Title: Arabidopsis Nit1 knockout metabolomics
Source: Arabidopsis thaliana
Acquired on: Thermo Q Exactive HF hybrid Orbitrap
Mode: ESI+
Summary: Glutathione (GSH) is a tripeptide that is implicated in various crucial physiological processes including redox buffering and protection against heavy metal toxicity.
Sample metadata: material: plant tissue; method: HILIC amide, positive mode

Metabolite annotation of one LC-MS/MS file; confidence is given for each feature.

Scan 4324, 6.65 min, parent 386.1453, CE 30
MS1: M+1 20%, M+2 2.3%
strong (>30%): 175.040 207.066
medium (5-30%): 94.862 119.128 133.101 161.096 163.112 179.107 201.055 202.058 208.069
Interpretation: The ion is C17H24NO9+. Estimated probability 0.97.
Peak assignments: 133.101 C10H13+; 161.096 C11H13O+; 163.112 C11H15O+; 175.040 C10H7O3+; 179.107 C11H15O2+; 201.055 C12H9O3+; 207.066 C11H11O4+

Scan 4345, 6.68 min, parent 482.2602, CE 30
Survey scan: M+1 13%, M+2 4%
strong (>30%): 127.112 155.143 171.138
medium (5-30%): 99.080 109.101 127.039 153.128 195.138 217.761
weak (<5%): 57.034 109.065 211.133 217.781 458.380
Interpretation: Ion C21H40NO11+, likely [M+NH4]+ of C21H36O11; structure open. Estimated probability 0.71.
Peak assignments: 99.080 C6H11O+; 109.101 C8H13+; 127.039 C6H7O3+; 127.112 C8H15O+; 153.128 C10H17O+; 155.143 C10H19O+; 171.138 C10H19O2+; 195.138 C12H19O2+

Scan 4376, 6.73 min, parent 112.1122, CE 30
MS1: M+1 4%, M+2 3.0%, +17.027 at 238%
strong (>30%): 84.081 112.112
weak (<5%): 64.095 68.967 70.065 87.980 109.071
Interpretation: The ion is C7H14N+. Possibly formed in the source. Estimated probability 0.99.
Peak assignments: 70.065 C4H8N+ (C3H6 lost); 84.081 C5H10N+ (C2H4 lost); 112.112 precursor

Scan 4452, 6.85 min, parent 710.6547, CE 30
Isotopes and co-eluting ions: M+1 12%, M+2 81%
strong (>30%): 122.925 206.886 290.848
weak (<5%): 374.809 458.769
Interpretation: Unknown.

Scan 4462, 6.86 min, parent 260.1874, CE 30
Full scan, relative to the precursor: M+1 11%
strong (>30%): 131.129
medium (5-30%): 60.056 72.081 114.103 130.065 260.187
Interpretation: Ion C14H22N5+, likely [M+H]+ of C14H21N5; structure open. Likely class: Indoles and derivatives. Estimated probability 0.85.
Peak assignments: 72.081 C4H10N+; 114.103 C5H12N3+; 130.065 C9H8N+; 131.129 C5H15N4+; 260.187 precursor
Chance of each structure for C14H21N5 [M+H]+: N=C(N)NCCCCNCc1c[nH]c2ccccc12, p=46%; N=C(NCCCCN)NCc1c[nH]c2ccccc12, p=8%; N=C(N)N(CCCCN)Cc1c[nH]c2ccccc12 (in silico), p=3%; not listed, p=43%

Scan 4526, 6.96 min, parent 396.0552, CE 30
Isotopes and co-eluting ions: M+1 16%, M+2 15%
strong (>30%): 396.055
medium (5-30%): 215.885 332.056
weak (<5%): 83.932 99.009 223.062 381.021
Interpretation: No confident match or formula.

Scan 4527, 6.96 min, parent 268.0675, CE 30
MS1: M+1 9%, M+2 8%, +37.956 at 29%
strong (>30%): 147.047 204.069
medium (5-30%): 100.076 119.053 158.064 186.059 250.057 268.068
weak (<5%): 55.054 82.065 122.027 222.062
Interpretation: Ion C9H18NO4S2+, likely [M+H]+ of C9H17NO4S2; structure open. Likely class: Carboxylic acids and derivatives. Estimated probability 0.99.
Peak assignments: 100.076 C5H10NO+; 119.053 C5H11OS+; 147.047 C6H11O2S+; 158.064 C7H12NOS+; 186.059 C8H12NO2S+ (CH6O2S lost); 204.069 C8H14NO3S+ (CH4OS lost); 222.062 C8H16NO2S2+ (CH2O2 lost); 250.057 C9H16NO3S2+ (H2O lost); 268.068 precursor

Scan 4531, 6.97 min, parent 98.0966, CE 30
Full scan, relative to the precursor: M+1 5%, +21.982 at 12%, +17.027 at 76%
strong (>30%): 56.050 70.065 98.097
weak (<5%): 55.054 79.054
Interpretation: The ion is C6H12N+. Estimated probability 1.00.
Peak assignments: 55.054 C4H7+ (C2H5N lost); 56.050 C3H6N+ (C3H6 lost); 70.065 C4H8N+ (C2H4 lost); 98.097 precursor

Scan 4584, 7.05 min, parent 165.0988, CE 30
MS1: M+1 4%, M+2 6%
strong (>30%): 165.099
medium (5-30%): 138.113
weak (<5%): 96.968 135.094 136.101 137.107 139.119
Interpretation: Unknown.

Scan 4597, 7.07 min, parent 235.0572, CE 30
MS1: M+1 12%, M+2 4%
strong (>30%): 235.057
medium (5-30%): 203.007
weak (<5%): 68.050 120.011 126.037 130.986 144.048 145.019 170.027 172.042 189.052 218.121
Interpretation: Level 4: C8H14N2O2S2 | [M+H]+.
Peak assignments: 68.050 C4H6N+; 120.011 C3H6NO2S+; 126.037 C6H8NS+; 144.048 C6H10NOS+ (C2H5NOS lost); 170.027 C7H8NO2S+ (CH7NS lost); 172.042 C7H10NO2S+ (CH5NS lost); 189.052 C7H13N2S2+ (CH2O2 lost); 203.007 C7H9NO2S2+•; 235.057 precursor

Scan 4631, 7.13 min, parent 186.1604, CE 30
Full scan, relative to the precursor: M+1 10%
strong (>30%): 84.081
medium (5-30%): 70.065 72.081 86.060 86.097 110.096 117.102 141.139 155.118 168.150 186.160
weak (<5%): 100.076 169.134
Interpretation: The ion is C9H20N3O+. Likely class: Carboxylic acids and derivatives. Estimated probability 0.99.
Peak assignments: 70.065 C4H8N+; 72.081 C4H10N+; 84.081 C5H10N+; 86.060 C4H8NO+; 86.097 C5H12N+; 110.096 C7H12N+ (C2H8N2O lost); 117.102 C5H13N2O+ (C4H7N lost); 141.139 C8H17N2+ (CH3NO lost); 155.118 C8H15N2O+ (CH5N lost); 168.150 C9H18N3+ (H2O lost); 186.160 precursor

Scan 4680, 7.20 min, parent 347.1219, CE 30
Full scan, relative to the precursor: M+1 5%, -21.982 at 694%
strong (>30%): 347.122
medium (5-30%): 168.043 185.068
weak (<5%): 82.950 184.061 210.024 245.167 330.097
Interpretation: The ion is C15H20N2NaO6+. Another ion of the same compound would help confirm this. Estimated probability 0.94.
Peak assignments: 168.043 C9H7NNaO+; 184.061 C8H10NO4+; 185.068 C9H10N2NaO+; 347.122 precursor

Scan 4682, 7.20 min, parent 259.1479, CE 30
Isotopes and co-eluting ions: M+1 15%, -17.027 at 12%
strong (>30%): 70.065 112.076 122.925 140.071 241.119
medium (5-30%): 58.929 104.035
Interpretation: The ion is C12H23N2O2S+. Another ion of the same compound would help confirm this. Estimated probability 0.93.
Peak assignments: 70.065 C4H8N+; 112.076 C6H10NO+; 140.071 C7H10NO2+

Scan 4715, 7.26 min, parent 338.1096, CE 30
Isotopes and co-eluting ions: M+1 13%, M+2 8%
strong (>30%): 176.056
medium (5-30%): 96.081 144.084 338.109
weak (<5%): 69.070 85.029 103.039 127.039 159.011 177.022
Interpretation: The ion is C13H24NO5S2+. Likely class: Organooxygen compounds. Estimated probability 0.97.
Peak assignments: 96.081 C6H10N+; 144.084 C7H14NS+; 176.056 C7H14NS2+; 338.109 precursor

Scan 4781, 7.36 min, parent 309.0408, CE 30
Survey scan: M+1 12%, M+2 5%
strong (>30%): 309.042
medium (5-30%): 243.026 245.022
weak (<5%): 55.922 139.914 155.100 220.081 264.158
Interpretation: Not annotated.

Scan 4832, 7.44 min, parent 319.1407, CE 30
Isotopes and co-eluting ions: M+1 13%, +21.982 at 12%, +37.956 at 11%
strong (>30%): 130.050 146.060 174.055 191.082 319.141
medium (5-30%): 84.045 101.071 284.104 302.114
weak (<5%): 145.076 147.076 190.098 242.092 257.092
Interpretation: The ion is C15H19N4O4+. Likely class: Carboxylic acids and derivatives. Estimated probability 0.99.
Peak assignments: 84.045 C4H6NO+; 101.071 C4H9N2O+; 130.050 C5H8NO3+; 146.060 C9H8NO+; 147.076 C5H11N2O3+; 174.055 C10H8NO2+; 191.082 C10H11N2O2+; 284.104 C15H14N3O3+ (H2O + NH3 lost); 302.114 C15H16N3O4+ (NH3 lost); 319.141 precursor

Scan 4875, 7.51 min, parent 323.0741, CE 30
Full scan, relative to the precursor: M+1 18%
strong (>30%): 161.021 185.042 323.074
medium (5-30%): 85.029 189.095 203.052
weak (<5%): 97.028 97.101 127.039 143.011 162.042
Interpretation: Ion C13H16NaO8+, likely [M+Na]+ of C13H16O8; structure open. Likely class: Organooxygen compounds. Estimated probability 0.96.
Peak assignments: 85.029 C4H5O2+; 97.028 C5H5O2+; 127.039 C6H7O3+; 161.021 C7H6NaO3+; 185.042 C6H10NaO5+; 203.052 C6H12NaO6+; 323.074 precursor
Chance of each structure for C13H16O8 [M+Na]+: Benzoic acid + 1O, O-Hex, O=C(O)c1ccccc1OC1OC(CO)C(O)C(O)C1O, p=10%; glucosyl salicylate, O=C(OC1OC(CO)C(O)C(O)C1O)c1ccccc1O, p=7%; not listed, p=83%

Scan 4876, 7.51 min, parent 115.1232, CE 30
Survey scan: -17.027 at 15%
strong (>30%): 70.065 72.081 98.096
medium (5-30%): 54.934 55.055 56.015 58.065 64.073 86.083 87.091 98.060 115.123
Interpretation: The ion is C6H15N2+. Estimated probability 1.00.
Peak assignments: 55.055 C4H7+ (C2H8N2 lost); 58.065 C3H8N+ (C3H7N lost); 70.065 C4H8N+ (C2H7N lost); 72.081 C4H10N+ (C2H5N lost); 87.091 C4H11N2+ (C2H4 lost); 98.096 C6H12N+ (NH3 lost); 115.123 precursor

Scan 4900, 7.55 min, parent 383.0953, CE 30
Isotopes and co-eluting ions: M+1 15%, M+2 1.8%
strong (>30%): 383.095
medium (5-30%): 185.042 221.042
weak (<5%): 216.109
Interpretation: The ion is C15H20NaO10+. Estimated probability 0.99.
Peak assignments: 185.042 C6H10NaO5+; 221.042 C9H10NaO5+; 383.095 precursor
Chance of each structure for C15H20O10 [M+Na]+: Benzoic acid + 1O, 2MeO, O-Hex, COc1cc(C(=O)OC2OC(CO)C(O)C(O)C2O)cc(OC)c1O, p=14%; COc1cc(C(=O)OC2OC(CO)C(O)C(O)C2O)cc(O)c1OC, p=7%; Glucosyringic acid, COc1cc(C(=O)O)cc(OC)c1OC1OC(CO)C(O)C(O)C1O, p=7%; not listed, p=72%

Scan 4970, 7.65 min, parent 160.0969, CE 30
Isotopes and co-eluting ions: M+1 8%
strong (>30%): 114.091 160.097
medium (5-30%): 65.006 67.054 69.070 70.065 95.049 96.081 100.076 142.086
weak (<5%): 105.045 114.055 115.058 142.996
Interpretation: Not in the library, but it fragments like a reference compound (CC(NC(C(=O)O)C(C)O)C(=O)O) offset by -31.9898 = -O2. 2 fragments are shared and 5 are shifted. Ion C7H14NO3+, neutral C7H13NO3. The formula is firmer than the structure.
Peak assignments: 70.065 C4H8N+ (C3H6O3 lost); 96.081 C6H10N+ (CH2O2 + H2O lost); 100.076 C5H10NO+ (C2H4O2 lost); 114.091 C6H12NO+ (CH2O2 lost); 142.086 C7H12NO2+ (H2O lost); 160.097 precursor

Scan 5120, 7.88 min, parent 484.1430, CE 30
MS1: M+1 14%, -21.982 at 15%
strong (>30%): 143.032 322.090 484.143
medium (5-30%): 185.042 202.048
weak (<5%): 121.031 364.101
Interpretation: Ion C19H27NNaO12+, likely [M+Na]+ of C19H27NO12; structure open. Estimated probability 0.99.
Peak assignments: 143.032 C4H8NaO4+; 185.042 C6H10NaO5+; 202.048 C9H9NNaO3+; 322.090 C13H17NNaO7+; 364.101 C15H19NNaO8+; 484.143 precursor

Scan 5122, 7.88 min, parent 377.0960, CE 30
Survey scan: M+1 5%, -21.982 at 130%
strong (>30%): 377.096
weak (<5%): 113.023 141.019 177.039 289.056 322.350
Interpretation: Ion C15H18N2NaO8+, likely [M+Na]+ of C15H18N2O8; structure open. Another ion of the same compound would help confirm this. Estimated probability 0.90.
Peak assignments: 113.023 C5H5O3+; 141.019 C6H5O4+; 177.039 C6H9O6+; 289.056 C12H12NNaO6+•; 377.096 precursor

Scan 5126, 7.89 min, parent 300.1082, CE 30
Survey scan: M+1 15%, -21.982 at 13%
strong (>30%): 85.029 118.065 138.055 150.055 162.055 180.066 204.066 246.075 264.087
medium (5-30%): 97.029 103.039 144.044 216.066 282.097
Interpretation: Tentative: N-(4-carboxyphenyl)hexopyranosylamine (C13H17NO7, [M+H]+), O=C(O)c1ccc(NC2OC(CO)C(O)C(O)C2O)cc1, or a close isomer. Belongs to Benzenoids > Benzene and substituted derivatives.
Peak assignments: 85.029 C4H5O2+; 118.065 C8H8N+; 138.055 C7H8NO2+; 144.044 C9H6NO+; 150.055 C8H8NO2+; 162.055 C9H8NO2+; 180.066 C9H10NO3+; 204.066 C11H10NO3+ (C2H8O4 lost)

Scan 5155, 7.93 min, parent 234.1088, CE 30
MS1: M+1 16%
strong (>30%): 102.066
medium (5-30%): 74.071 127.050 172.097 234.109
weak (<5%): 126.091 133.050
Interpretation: Ion C8H16N3O5+, likely [M+H]+ of C8H15N3O5; structure open. Estimated probability 0.92.
Peak assignments: 102.066 C3H8N3O+; 126.091 C7H12NO+; 127.050 C5H7N2O2+; 234.109 precursor

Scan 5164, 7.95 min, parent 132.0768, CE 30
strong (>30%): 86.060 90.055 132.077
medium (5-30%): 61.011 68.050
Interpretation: Creatine, C4H9N3O2, [M+H]+, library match (level 2). SMILES CN(CC(=O)O)C(=N)N. Class: Organic acids and derivatives > Carboxylic acids and derivatives.
Peak assignments: 90.055 C3H8NO2+ (CH2N2 lost); 132.077 precursor

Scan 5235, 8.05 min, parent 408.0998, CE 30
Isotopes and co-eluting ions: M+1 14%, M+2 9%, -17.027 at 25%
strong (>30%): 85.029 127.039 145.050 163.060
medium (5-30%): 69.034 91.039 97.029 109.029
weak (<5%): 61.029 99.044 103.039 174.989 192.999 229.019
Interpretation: Ion C12H26NO10S2+, likely [M+NH4]+ of C12H22O10S2; structure open. Likely class: Organooxygen compounds. Estimated probability 0.98.
Peak assignments: 61.029 C2H5O2+; 69.034 C4H5O+; 85.029 C4H5O2+; 91.039 C3H7O3+; 97.029 C5H5O2+; 109.029 C6H5O2+; 127.039 C6H7O3+; 145.050 C6H9O4+
Chance of each structure for C12H22O10S2 [M+NH4]+: OCC1OC(SSC2OC(CO)C(O)C(O)C2O)C(O)C(O)C1O, p=34%; OCC1OC(OC2C(CO)OC(SS)C(O)C2O)C(O)C(O)C1O (in silico), p=4%; OCC1OC(OC2C(SS)OC(CO)C(O)C2O)C(O)C(O)C1O (in silico), p=3%; not listed, p=59%

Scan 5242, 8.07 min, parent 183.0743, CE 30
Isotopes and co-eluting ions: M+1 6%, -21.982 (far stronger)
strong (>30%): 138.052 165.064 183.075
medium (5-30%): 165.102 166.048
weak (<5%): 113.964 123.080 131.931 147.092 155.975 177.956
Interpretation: Ion C6H12N2NaO3+, likely [M+Na]+ of C6H12N2O3; structure open. Likely class: Carboxylic acids and derivatives. Estimated probability 0.99.
Peak assignments: 138.052 C5H9NNaO2+ (CH3NO lost); 165.064 C6H10N2NaO2+ (H2O lost); 166.048 C6H9NNaO3+ (NH3 lost); 183.075 precursor
Chance of each structure for C6H12N2O3 [M+Na]+: 4-Acetamido-2-aminobutanoic acid, CC(=O)NCCC(N)C(=O)O, p=18%; Homoglutamine, NC(=O)CCCC(N)C(=O)O, p=8%; not listed, p=74%

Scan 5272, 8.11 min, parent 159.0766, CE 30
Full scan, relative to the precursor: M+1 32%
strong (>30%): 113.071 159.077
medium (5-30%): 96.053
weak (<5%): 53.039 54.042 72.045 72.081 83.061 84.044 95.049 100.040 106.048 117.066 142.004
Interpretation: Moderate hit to 5-hydroxyectoine, CC1=NC(C(=O)O)C(O)CN1; C6H10N2O3 as [M+H]+. The formula is firmer than the structure. Compound class: Organic acids and derivatives > Carboxylic acids and derivatives.
Peak assignments: 72.045 C3H6NO+ (C3H5NO2 lost); 83.061 C4H7N2+ (C2H4O3 lost); 84.044 C4H6NO+ (C2H5NO2 lost); 100.040 C4H6NO2+ (C2H5NO lost); 113.071 C5H9N2O+ (CH2O2 lost); 117.066 C4H9N2O2+ (C2H2O lost); 159.077 precursor

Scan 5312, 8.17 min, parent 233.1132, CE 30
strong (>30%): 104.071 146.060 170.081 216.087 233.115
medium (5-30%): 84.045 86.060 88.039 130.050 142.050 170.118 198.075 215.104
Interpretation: Ion C9H17N2O5+, likely [M+H]+ of C9H16N2O5; structure open. Likely class: Carboxylic acids and derivatives. Estimated probability 0.97.
Peak assignments: 84.045 C4H6NO+; 86.060 C4H8NO+; 88.039 C3H6NO2+; 104.071 C4H10NO2+; 130.050 C5H8NO3+; 142.050 C6H8NO3+ (C3H9NO2 lost); 170.081 C8H12NO3+ (CH5NO2 lost); 198.075 C9H12NO4+ (H2O + NH3 lost); 215.104 C9H15N2O4+ (H2O lost); 216.087 C9H14NO5+ (NH3 lost); 233.115 precursor
Chance of each structure for C9H16N2O5 [M+H]+: gamma-Glutamyl-GABA, NC(CCC(=O)NCCCC(=O)O)C(=O)O, p=34%; not listed, p=66%

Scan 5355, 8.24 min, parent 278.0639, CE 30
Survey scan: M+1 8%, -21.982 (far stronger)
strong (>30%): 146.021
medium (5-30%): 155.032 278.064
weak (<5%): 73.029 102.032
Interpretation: Ion C11H13NNaO6+, likely [M+Na]+ of C11H13NO6; structure open. Estimated probability 0.97.
Peak assignments: 102.032 C5H5NNa+; 146.021 C6H5NNaO2+; 155.032 C5H8NaO4+; 278.064 precursor
Chance of each structure for C11H13NO6 [M+Na]+: ribosylnicotinic acid, O=C([O-])c1ccc[n+](C2OC(CO)C(O)C2O)c1, p=12%; O=C(OC1OCC(O)C(O)C1O)c1ccccn1 (in silico), p=11%; O=C(OC1OC(CO)C(O)C1O)c1cccnc1, p=6%; O=C([O-])c1ccc[n+](C2OCC(O)C(O)C2O)c1, p=6%; not listed, p=65%
